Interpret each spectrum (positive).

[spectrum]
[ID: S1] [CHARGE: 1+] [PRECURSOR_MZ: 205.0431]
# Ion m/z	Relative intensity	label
67.0423	0.202
95.0368	0.856	C5H5NO+•
96.0446	0.107	C5H6NO+
110.0059	0.023
111.0137	0.749	C5H5NS+•
112.0215	0.121	C5H6NS+ (C5H3NO lost)
117.0573	0.018
128.0166	0.020
144.0681	0.150	C9H8N2+•
150.0372	0.027
172.0625	0.018
177.0480	0.343	C9H9N2S+ (CO lost)
178.0320	0.019
187.0322	0.049	C10H7N2S+ (H2O lost)
188.0162	0.034
205.0429	1.000	C10H9N2OS+ precursor
C10H9N2OS+; most likely C10H8N2OS as [M+H]+. No structure assigned. Confidence 0.99. Retention time: 1.0 min.

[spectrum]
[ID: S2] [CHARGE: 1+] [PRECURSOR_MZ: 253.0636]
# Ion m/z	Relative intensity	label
50.8970	0.046
52.9306	0.047
98.0595	0.075	C5H8NO+
101.9402	0.054
136.0214	0.493	C7H6NS+
138.0371	0.059	C7H8NS+
147.8833	0.053
152.0167	0.052	C7H6NOS+
164.0161	1.000	C8H6NOS+ (C3H7NO2 lost)
180.0105	0.075	C8H6NO2S+ (C3H7NO lost)
192.9614	0.068
208.0054	0.183	C9H6NO3S+ (C2H7N lost)
209.0737	0.195	C10H13N2OS+ (CO2 lost)
235.0532	0.250	C11H11N2O2S+ (H2O lost)
253.0637	0.696	C11H13N2O3S+ precursor
Best ion formula, uncertain: C11H13N2O3S+. Confidence 0.78. Retention time: 0.4 min.

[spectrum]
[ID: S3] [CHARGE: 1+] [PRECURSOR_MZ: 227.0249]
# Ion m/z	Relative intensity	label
90.9771	0.033
96.0451	0.029	C5H6NO+
117.0186	0.255	C5H4NNaO+•
132.9956	0.035	C5H4NNaS+•
135.8242	0.031
139.0089	0.077	C6H5NOS+•
167.0040	0.164
185.0157	0.034
187.0420	0.028
190.1216	0.029
192.0906	0.031
227.0248	1.000	C10H8N2NaOS+ precursor
C10H8N2NaOS+; most likely C10H8N2OS as [M+Na]+. No structure assigned. Another ion of the same compound would help confirm this. Confidence 0.92. Retention time: 1.0 min.

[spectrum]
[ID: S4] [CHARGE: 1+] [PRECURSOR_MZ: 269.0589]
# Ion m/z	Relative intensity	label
72.0449	0.117	C3H6NO+
96.0445	0.079	C5H6NO+
110.0059	0.024
111.0136	0.128	C5H5NS+•
112.0214	0.112	C5H6NS+
128.0163	1.000	C5H6NOS+
142.0497	0.237	C6H8NO3+
152.0170	0.044	C7H6NOS+
209.2300	0.023
251.0478	0.042	C11H11N2O3S+ (H2O lost)
261.0083	0.023
269.0605	0.093	C11H13N2O4S+ precursor
C11H13N2O4S+; most likely C11H12N2O4S as [M+H]+. No structure assigned. Confidence 0.71. Retention time: 0.9 min.

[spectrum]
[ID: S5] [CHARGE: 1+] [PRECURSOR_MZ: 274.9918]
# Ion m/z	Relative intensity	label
132.9957	0.085
148.9906	1.000	C5H4NNaOS+•
164.9855	0.560	C5H4NNaO2S+•
195.9485	0.022
196.9495	0.037
274.9919	0.387	C10H8N2NaO2S2+ precursor
The ion is C10H8N2NaO2S2+. Likely class: Pyridines and derivatives. Confidence 0.90. Retention time: 0.7 min.

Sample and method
Instrument: LTQ Orbitrap
Preparation in this study: Pure compounds analysed by LC-MS/MS on an LTQ Orbitrap in positive ion mode.
Study design: A set of pure natural compounds isolated from various plant species by a company, run as standards for MS/MS spectral library building. No experimental comparison is designed.
Method: LTQ Orbitrap, positive mode
Run type: standard
Material: pure plant-isolated natural compound
Study: MSMS-Chooser-[PF078-Stds-01]
MassIVE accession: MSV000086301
